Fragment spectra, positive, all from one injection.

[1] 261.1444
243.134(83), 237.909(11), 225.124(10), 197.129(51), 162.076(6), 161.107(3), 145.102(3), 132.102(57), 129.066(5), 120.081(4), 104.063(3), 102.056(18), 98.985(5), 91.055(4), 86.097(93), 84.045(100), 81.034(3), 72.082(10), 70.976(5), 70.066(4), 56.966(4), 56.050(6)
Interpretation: C11H21N2O5+; most likely C11H20N2O5 as [M+H]+. No structure assigned. (p = 0.96). Elutes at 1.0 min.
Chance of each structure for C11H20N2O5 [M+H]+: glutamylisoleucine, CCC(C)C(NC(=O)C(N)CCC(=O)O)C(=O)O (43%); Glu-Leu, CC(C)CC(NC(=O)C(N)CCC(=O)O)C(=O)O (3%); gamma-Glu-Ile, CCC(C)C(NC(=O)CCC(N)C(=O)O)C(=O)O (3%); none of these (51%)
Peaks: 56.050 C3H6N+; 72.082 C4H10N+; 84.045 C4H6NO+; 86.097 C5H12N+; 102.056 C4H8NO2+; 120.081 C8H10N+; 129.066 C5H9N2O2+; 132.102 C6H14NO2+; 162.076 C6H12NO4+ (loss of C5H9NO); 197.129 C10H17N2O2+ (loss of CH2O2 + H2O); 225.124 C11H17N2O3+ (loss of 2 H2O); 243.134 C11H19N2O4+ (loss of H2O)

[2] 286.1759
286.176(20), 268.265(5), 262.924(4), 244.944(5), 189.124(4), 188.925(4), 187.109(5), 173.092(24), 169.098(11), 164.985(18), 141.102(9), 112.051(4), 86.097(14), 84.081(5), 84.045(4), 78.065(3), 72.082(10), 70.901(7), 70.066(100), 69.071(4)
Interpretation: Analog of Pro-ile (CCC(C)C(NC(=O)C1CCCN1)C(=O)O); mass difference +57.0215, +C2H3NO. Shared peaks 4, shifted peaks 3. Likely C13H23N3O4, observed as [M+H]+. The scaffold is a hypothesis. Elutes at 1.0 min.
Peaks: 69.071 C5H9+; 70.066 C4H8N+; 72.082 C4H10N+; 84.045 C4H6NO+; 84.081 C5H10N+; 86.097 C5H12N+; 141.102 C7H13N2O+; 173.092 C7H13N2O3+; 189.124 C8H17N2O3+ (loss of C5H7NO); 286.176 precursor

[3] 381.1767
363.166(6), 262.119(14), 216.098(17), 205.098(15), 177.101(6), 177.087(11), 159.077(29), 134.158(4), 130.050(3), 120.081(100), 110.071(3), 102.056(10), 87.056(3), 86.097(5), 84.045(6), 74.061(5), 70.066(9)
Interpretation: C17H25N4O6+; most likely C17H24N4O6 as [M+H]+. No structure assigned. Likely class: Polypeptides. (p = 1.00). Elutes at 1.1 min.
Chance of each structure for C17H24N4O6 [M+H]+: CC(O)C(NC(=O)CNC(=O)CNC(=O)C(N)Cc1ccccc1)C(=O)O (in silico) (22%); none of these (78%)
Peaks: 70.066 C4H8N+; 74.061 C3H8NO+; 84.045 C4H6NO+; 86.097 C5H12N+; 102.056 C4H8NO2+; 120.081 C8H10N+; 159.077 C6H11N2O3+; 177.087 C6H13N2O4+; 205.098 C11H13N2O2+; 216.098 C8H14N3O4+

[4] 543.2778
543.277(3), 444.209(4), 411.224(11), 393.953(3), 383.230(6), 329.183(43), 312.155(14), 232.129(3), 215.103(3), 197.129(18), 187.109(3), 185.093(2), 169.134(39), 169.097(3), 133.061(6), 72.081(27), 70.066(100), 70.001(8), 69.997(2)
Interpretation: C23H39N6O9+; most likely C23H38N6O9 as [M+H]+. No structure assigned. (p = 0.99). Elutes at 1.2 min.
Chance of each structure for C23H38N6O9 [M+H]+: CC(C)C(N)C(=O)NC(CC(=O)O)C(=O)N1CCCC1C(=O)NC(C(=O)NC(CC(N)=O)C(=O)O)C(C)C (in silico) (20%); none of these (80%)
Peaks: 70.066 C4H8N+; 72.081 C4H10N+; 133.061 C4H9N2O3+; 169.134 C9H17N2O+; 197.129 C10H17N2O2+; 543.277 precursor

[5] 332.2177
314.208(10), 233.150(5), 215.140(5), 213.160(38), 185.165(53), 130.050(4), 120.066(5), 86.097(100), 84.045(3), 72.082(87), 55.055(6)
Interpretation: C15H30N3O5+; most likely C15H29N3O5 as [M+H]+. No structure assigned. (p = 0.98). Elutes at 1.6 min.
Chance of each structure for C15H29N3O5 [M+H]+: Leu-Val-Thr, CC(C)CC(N)C(=O)NC(C(=O)NC(C(=O)O)C(C)O)C(C)C (9%); Ile-Val-Thr, CCC(C)C(N)C(=O)NC(C(=O)NC(C(=O)O)C(C)O)C(C)C (3%); none of these (88%)
Peaks: 55.055 C4H7+; 72.082 C4H10N+; 86.097 C5H12N+; 120.066 C4H10NO3+; 185.165 C10H21N2O+; 213.160 C11H21N2O2+; 215.140 C10H19N2O3+; 233.150 C10H21N2O4+ (loss of C5H9NO); 314.208 C15H28N3O4+ (loss of H2O)

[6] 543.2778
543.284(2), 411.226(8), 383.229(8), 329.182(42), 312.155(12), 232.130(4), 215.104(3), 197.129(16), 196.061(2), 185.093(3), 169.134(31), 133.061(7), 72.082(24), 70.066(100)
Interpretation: C23H39N6O9+; most likely C23H38N6O9 as [M+H]+. No structure assigned. (p = 0.99). Elutes at 1.8 min.
Chance of each structure for C23H38N6O9 [M+H]+: CC(C)C(N)C(=O)NC(CC(=O)O)C(=O)N1CCCC1C(=O)NC(C(=O)NC(CC(N)=O)C(=O)O)C(C)C (in silico) (20%); none of these (80%)
Peaks: 70.066 C4H8N+; 72.082 C4H10N+; 133.061 C4H9N2O3+; 169.134 C9H17N2O+; 197.129 C10H17N2O2+; 411.226 C19H31N4O6+; 543.284 precursor

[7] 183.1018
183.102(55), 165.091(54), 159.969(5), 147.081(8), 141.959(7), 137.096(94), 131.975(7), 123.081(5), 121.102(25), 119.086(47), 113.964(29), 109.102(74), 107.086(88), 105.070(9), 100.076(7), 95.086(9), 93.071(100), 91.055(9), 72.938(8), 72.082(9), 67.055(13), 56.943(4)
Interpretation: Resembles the [M+H]+ spectrum of Terrein (CCCC1CC(=O)C(=O)C1=O, m/z 155.0703); the precursor differs by +C2H4. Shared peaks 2, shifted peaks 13. That gives C10H14O3 ([M+H]+). The link is tentative. Elutes at 2.3 min.
Peaks: 67.055 C5H7+; 91.055 C7H7+ (loss of C3H8O3); 93.071 C7H9+ (loss of C3H6O3); 95.086 C7H11+ (loss of C3H4O3); 105.070 C8H9+ (loss of C2H6O3); 107.086 C8H11+ (loss of C2H4O3); 109.102 C8H13+ (loss of C2H2O3); 119.086 C9H11+ (loss of CH2O2 + H2O); 121.102 C9H13+ (loss of CH2O3); 123.081 C8H11O+ (loss of C2H4O2); 137.096 C9H13O+ (loss of CH2O2); 147.081 C10H11O+ (loss of 2 H2O); 165.091 C10H13O2+ (loss of H2O); 183.102 precursor

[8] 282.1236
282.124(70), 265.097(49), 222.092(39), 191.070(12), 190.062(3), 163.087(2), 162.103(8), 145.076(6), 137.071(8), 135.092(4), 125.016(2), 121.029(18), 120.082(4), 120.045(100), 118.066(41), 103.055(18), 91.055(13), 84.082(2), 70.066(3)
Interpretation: Tentative composition C16H16N3O2+. (p = 0.59). Elutes at 2.3 min.
Peaks: 91.055 C7H7+; 103.055 C8H7+; 118.066 C8H8N+; 120.045 C7H6NO+; 121.029 C7H5O2+; 137.071 C7H9N2O+; 145.076 C9H9N2+; 162.103 C9H12N3+; 191.070 C9H9N3O2+•; 222.092 C15H12NO+ (loss of CH4N2O); 265.097 C16H13N2O2+ (loss of NH3); 282.124 precursor

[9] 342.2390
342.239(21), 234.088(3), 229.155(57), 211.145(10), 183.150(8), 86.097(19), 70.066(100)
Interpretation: [M+H]+, C17H31N3O4, CCC(C)C(N)C(=O)N1CCCC1C(=O)NC(C(=O)O)C(C)CC, diprotin A [level 2] A positional isomer or stereoisomer could give the same spectrum. Elutes at 2.3 min.
Peaks: 70.066 C4H8N+; 86.097 C5H12N+; 183.150 C10H19N2O+; 211.145 C11H19N2O2+; 229.155 C11H21N2O3+; 342.239 precursor

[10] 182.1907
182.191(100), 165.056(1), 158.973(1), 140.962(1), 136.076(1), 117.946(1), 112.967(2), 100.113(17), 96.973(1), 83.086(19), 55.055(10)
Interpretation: Composition C12H24N+; not identified further. (p = 1.00). Elutes at 2.4 min.
Peaks: 55.055 C4H7+; 83.086 C6H11+ (loss of C6H13N); 100.113 C6H14N+ (loss of C6H10); 182.191 precursor

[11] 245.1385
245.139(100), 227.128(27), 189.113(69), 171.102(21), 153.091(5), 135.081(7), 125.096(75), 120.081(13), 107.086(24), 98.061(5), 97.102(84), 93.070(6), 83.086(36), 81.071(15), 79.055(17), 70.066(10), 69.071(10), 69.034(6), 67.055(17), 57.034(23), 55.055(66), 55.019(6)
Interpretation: C12H21O5+ fits the precursor and fragments; [M+H]+ of C12H20O5. Structure not assigned. Elutes at 2.4 min.
Peaks: 55.019 C3H3O+; 55.055 C4H7+; 57.034 C3H5O+; 67.055 C5H7+; 69.034 C4H5O+; 69.071 C5H9+; 79.055 C6H7+; 81.071 C6H9+; 83.086 C6H11+; 93.070 C7H9+; 97.102 C7H13+; 107.086 C8H11+; 125.096 C8H13O+; 135.081 C9H11O+; 153.091 C9H13O2+ (loss of C3H8O3); 171.102 C9H15O3+ (loss of C3H6O2); 189.113 C9H17O4+ (loss of C3H4O); 227.128 C12H19O4+ (loss of H2O); 245.139 precursor

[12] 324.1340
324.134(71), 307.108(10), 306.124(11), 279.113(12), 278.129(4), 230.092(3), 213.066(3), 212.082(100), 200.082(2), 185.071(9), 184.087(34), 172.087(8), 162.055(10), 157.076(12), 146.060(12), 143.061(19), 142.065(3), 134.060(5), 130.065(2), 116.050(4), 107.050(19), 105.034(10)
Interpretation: Composition C18H18N3O3+; not identified further. (p = 0.97). Elutes at 2.4 min.
Peaks: 105.034 C7H5O+; 107.050 C7H7O+; 116.050 C8H6N+; 134.060 C8H8NO+; 143.061 C9H7N2+; 146.060 C9H8NO+; 157.076 C10H9N2+; 162.055 C9H8NO2+; 172.087 C10H10N3+; 184.087 C11H10N3+; 185.071 C11H9N2O+; 212.082 C12H10N3O+; 279.113 C17H15N2O2+ (loss of CH3NO); 306.124 C18H16N3O2+ (loss of H2O); 307.108 C18H15N2O3+ (loss of NH3); 324.134 precursor

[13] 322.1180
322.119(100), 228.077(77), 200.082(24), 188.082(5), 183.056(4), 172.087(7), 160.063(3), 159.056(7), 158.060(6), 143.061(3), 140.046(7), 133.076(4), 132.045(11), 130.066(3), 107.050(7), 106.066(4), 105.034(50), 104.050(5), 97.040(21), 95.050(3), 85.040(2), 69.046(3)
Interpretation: C18H16N3O3+; most likely C18H15N3O3 as [M+H]+. No structure assigned. (p = 0.80). Elutes at 2.5 min.
Peaks: 69.046 C3H5N2+; 97.040 C4H5N2O+; 104.050 C7H6N+; 105.034 C7H5O+; 106.066 C7H8N+; 107.050 C7H7O+; 132.045 C8H6NO+; 133.076 C8H9N2+; 140.046 C5H6N3O2+; 158.060 C10H8NO+; 159.056 C9H7N2O+; 172.087 C10H10N3+; 183.056 C11H7N2O+; 188.082 C10H10N3O+; 200.082 C11H10N3O+; 228.077 C12H10N3O2+ (loss of C6H6O); 322.119 precursor

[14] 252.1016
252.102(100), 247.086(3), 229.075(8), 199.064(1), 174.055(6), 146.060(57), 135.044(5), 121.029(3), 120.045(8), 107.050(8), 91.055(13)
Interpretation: Composition C16H14NO2+; not identified further. (p = 0.99). Elutes at 2.5 min.
Peaks: 91.055 C7H7+; 107.050 C7H7O+; 120.045 C7H6NO+; 121.029 C7H5O2+; 135.044 C8H7O2+; 146.060 C9H8NO+; 174.055 C10H8NO2+ (loss of C6H6); 252.102 precursor

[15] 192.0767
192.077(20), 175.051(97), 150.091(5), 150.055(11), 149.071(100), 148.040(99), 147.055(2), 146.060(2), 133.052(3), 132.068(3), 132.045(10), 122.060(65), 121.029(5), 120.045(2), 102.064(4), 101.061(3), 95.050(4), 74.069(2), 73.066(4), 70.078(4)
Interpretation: Tentative composition C9H10N3O2+. (p = 0.77). Elutes at 2.5 min.
Chance of each structure for C9H9N3O2 [M+H]+: 4-amino-5-(4-hydroxyphenyl)-1,5-dihydroimidazol-2-one, NC1=NC(=O)NC1c1ccc(O)cc1 (39%); none of these (61%)
Peaks: 121.029 C7H5O2+ (loss of C2H5N3); 122.060 C7H8NO+ (loss of C2H2N2O); 132.045 C8H6NO+ (loss of CH4N2O); 148.040 C8H6NO2+ (loss of CH4N2); 149.071 C8H9N2O+ (loss of HNCO); 150.055 C8H8NO2+ (loss of CH2N2); 175.051 C9H7N2O2+ (loss of NH3); 192.077 precursor

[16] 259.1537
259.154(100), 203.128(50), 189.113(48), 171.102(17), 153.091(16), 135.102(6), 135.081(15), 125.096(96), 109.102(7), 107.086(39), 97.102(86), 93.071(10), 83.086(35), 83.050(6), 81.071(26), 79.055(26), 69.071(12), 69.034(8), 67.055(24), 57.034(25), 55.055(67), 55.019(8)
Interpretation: C13H23O5+; most likely C13H22O5 as [M+H]+. No structure assigned. Likely class: Fatty Acyls. (p = 0.87). Elutes at 2.5 min.
Chance of each structure for C13H22O5 [M+H]+: COC(=O)CCCCCCCC(=O)OCC1CO1 (in silico) (5%); 9-[(3-methyloxiran-2-yl)methoxy]-9-oxononanoic acid, CC1OC1COC(=O)CCCCCCCC(=O)O (4%); 10-(oxiran-2-ylmethoxy)-10-oxodecanoic acid, O=C(O)CCCCCCCCC(=O)OCC1CO1 (3%); none of these (88%)
Peaks: 55.019 C3H3O+; 55.055 C4H7+; 57.034 C3H5O+; 67.055 C5H7+; 69.034 C4H5O+; 69.071 C5H9+; 79.055 C6H7+; 81.071 C6H9+; 83.050 C5H7O+; 83.086 C6H11+; 93.071 C7H9+; 97.102 C7H13+; 107.086 C8H11+; 109.102 C8H13+; 125.096 C8H13O+; 135.081 C9H11O+; 135.102 C6H15O3+; 153.091 C9H13O2+; 171.102 C9H15O3+ (loss of C4H8O2); 189.113 C9H17O4+ (loss of C4H6O); 203.128 C10H19O4+ (loss of C3H4O); 259.154 precursor

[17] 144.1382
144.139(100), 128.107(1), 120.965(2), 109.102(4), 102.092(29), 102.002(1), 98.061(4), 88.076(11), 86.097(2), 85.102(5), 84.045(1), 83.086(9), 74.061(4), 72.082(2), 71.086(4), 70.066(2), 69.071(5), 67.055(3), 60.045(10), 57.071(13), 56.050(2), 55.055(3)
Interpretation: C8H18NO+; most likely C8H17NO as [M+H]+. No structure assigned. (p = 0.84). Elutes at 2.6 min.
Chance of each structure for C8H17NO [M+H]+: Octanamide, CCCCCCCC(N)=O (11%); none of these (89%)
Peaks: 55.055 C4H7+ (loss of C4H11NO); 56.050 C3H6N+ (loss of C5H12O); 57.071 C4H9+ (loss of C4H9NO); 60.045 C2H6NO+ (loss of C6H12); 67.055 C5H7+ (loss of C3H11NO); 69.071 C5H9+ (loss of C3H9NO); 70.066 C4H8N+ (loss of C4H10O); 71.086 C5H11+ (loss of C3H7NO); 72.082 C4H10N+ (loss of C4H8O); 74.061 C3H8NO+ (loss of C5H10); 83.086 C6H11+ (loss of C2H7NO); 85.102 C6H13+ (loss of C2H5NO); 86.097 C5H12N+ (loss of C3H6O); 88.076 C4H10NO+ (loss of C4H8); 102.092 C5H12NO+ (loss of C3H6); 109.102 C8H13+ (loss of H2O + NH3); 144.139 precursor

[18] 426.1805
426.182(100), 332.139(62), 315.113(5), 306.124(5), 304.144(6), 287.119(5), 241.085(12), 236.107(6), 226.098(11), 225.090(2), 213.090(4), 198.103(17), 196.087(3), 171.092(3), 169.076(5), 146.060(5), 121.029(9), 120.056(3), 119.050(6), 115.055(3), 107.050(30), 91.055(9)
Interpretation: C26H24N3O3+; most likely C26H23N3O3 as [M+H]+. No structure assigned. (p = 0.96). Elutes at 2.6 min.
Chance of each structure for C26H23N3O3 [M+H]+: Oc1ccc(Cc2nc3n(c2O)CC(c2ccc(O)cc2)N=C3Cc2ccccc2)cc1 (47%); none of these (53%)
Peaks: 91.055 C7H7+; 107.050 C7H7O+; 115.055 C9H7+; 119.050 C8H7O+; 120.056 C6H6N3+; 121.029 C7H5O2+; 146.060 C9H8NO+; 169.076 C11H9N2+; 171.092 C11H11N2+; 196.087 C12H10N3+; 198.103 C12H12N3+; 226.098 C13H12N3O+; 236.107 C16H14NO+; 241.085 C13H11N3O2+•; 287.119 C19H15N2O+; 332.139 C20H18N3O2+ (loss of C6H6O); 426.182 precursor

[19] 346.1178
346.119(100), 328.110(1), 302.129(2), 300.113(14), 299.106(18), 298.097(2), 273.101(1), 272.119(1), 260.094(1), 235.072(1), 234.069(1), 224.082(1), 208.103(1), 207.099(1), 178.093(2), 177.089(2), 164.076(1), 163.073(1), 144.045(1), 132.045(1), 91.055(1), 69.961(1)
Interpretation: C20H16N3O3+; most likely C20H15N3O3 as [M+H]+. No structure assigned. (p = 0.94). Elutes at 2.6 min.
Peaks: 91.055 C7H7+; 132.045 C8H6NO+; 224.082 C13H10N3O+; 299.106 C19H13N3O+•; 300.113 C19H14N3O+ (loss of CH2O2); 302.129 C19H16N3O+ (loss of CO2); 328.110 C20H14N3O2+ (loss of H2O); 346.119 precursor

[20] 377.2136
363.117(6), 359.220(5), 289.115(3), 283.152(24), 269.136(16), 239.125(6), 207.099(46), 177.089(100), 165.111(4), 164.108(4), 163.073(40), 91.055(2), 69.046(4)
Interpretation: Level 2: C14H28N6O6 | [M+H]+ | COCN(CO)c1nc(N(COC)COC)nc(N(COC)COC)n1. Elutes at 2.6 min.
Peaks: 239.125 C8H19N2O6+; 283.152 C11H19N6O3+ (loss of C3H10O3)

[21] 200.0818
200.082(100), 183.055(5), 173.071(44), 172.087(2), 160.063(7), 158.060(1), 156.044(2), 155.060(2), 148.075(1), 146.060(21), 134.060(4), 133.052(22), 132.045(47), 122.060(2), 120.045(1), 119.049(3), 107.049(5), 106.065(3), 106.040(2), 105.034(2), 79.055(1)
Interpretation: Composition C11H10N3O+; not identified further. (p = 0.99). Elutes at 2.6 min.
Peaks: 105.034 C7H5O+ (loss of C4H5N3); 106.040 C5H4N3+ (loss of C6H6O); 106.065 C7H8N+ (loss of C4H2N2O); 107.049 C7H7O+ (loss of C4H3N3); 119.049 C8H7O+ (loss of C3H3N3); 132.045 C8H6NO+ (loss of C3H4N2); 133.052 C8H7NO+•; 134.060 C8H8NO+ (loss of C3H2N2); 146.060 C9H8NO+ (loss of C2H2N2); 155.060 C10H7N2+ (loss of CH3NO); 160.063 C9H8N2O+•; 173.071 C10H9N2O+ (loss of HCN); 183.055 C11H7N2O+ (loss of NH3); 200.082 precursor

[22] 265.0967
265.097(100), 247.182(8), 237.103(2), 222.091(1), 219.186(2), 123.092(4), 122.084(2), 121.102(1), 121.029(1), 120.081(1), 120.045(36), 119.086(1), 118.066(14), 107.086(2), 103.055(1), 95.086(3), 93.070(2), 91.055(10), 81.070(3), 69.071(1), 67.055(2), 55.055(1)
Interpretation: C16H13N2O2+; most likely C16H12N2O2 as [M+H]+. No structure assigned. (p = 0.93). Elutes at 2.7 min.
Chance of each structure for C16H12N2O2 [M+H]+: 3-benzylidene-1H-1,4-benzodiazepine-2,5-dione, O=C1Nc2ccccc2C(=O)NC1=Cc1ccccc1 (in silico) (7%); 5-benzylidene-3-phenylimidazolidine-2,4-dione, O=C1NC(=Cc2ccccc2)C(=O)N1c1ccccc1 (6%); none of these (87%)
Peaks: 67.055 C5H7+; 91.055 C7H7+; 118.066 C8H8N+; 120.045 C7H6NO+; 237.103 C15H13N2O+ (loss of CO); 265.097 precursor

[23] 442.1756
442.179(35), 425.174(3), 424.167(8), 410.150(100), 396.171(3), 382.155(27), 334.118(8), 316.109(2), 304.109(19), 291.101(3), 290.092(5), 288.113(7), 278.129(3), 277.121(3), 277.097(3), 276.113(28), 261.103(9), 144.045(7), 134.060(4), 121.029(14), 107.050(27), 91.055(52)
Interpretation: Composition C26H24N3O4+; not identified further. (p = 0.92). Elutes at 2.7 min.
Peaks: 91.055 C7H7+; 107.050 C7H7O+; 121.029 C7H5O2+; 144.045 C9H6NO+; 261.103 C17H13N2O+; 276.113 C17H14N3O+; 288.113 C18H14N3O+; 304.109 C18H14N3O2+; 382.155 C24H20N3O2+ (loss of C2H4O2); 410.150 C25H20N3O3+ (loss of CH4O); 424.167 C26H22N3O3+ (loss of H2O); 442.179 precursor

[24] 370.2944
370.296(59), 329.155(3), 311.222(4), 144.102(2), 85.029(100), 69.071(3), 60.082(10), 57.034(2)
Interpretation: acylcarnitine; CAR 14:1; C21H39NO4; [M+H]+. Elutes at 2.8 min.
Peaks: 60.082 C3H10N+; 85.029 C4H5O2+; 311.222 C18H31O4+ (loss of C3H9N); 370.296 precursor

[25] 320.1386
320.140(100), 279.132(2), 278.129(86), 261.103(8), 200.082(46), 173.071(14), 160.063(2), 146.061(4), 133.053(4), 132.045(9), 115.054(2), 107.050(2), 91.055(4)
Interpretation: C19H18N3O2+; most likely C19H17N3O2 as [M+H]+. No structure assigned. (p = 0.91). Elutes at 2.8 min.
Chance of each structure for C19H17N3O2 [M+H]+: N-[3-benzyl-5-(4-hydroxyphenyl)pyrazin-2-yl]acetamide, CC(=O)Nc1ncc(-c2ccc(O)cc2)nc1Cc1ccccc1 (in silico) (19%); [4-(5-amino-6-benzylpyrazin-2-yl)phenyl] acetate, CC(=O)Oc1ccc(-c2cnc(N)c(Cc3ccccc3)n2)cc1 (4%); none of these (77%)
Peaks: 91.055 C7H7+; 132.045 C8H6NO+; 146.061 C9H8NO+; 173.071 C10H9N2O+; 200.082 C11H10N3O+; 261.103 C17H13N2O+ (loss of C2H5NO); 278.129 C17H16N3O+ (loss of C2H2O); 320.140 precursor

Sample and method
Sample origin: Mus musculus
Mass spectrometer: Q Exactive Plus
Study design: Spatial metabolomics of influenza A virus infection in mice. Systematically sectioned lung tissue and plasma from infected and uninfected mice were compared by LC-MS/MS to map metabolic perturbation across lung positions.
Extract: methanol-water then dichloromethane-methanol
Health: influenza
Method: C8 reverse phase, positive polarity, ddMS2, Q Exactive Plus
Treatment: influenza A virus infection
Material: lung tissue
Latitude and longitude as deposited: 35.19 N, 97.44 W
Title: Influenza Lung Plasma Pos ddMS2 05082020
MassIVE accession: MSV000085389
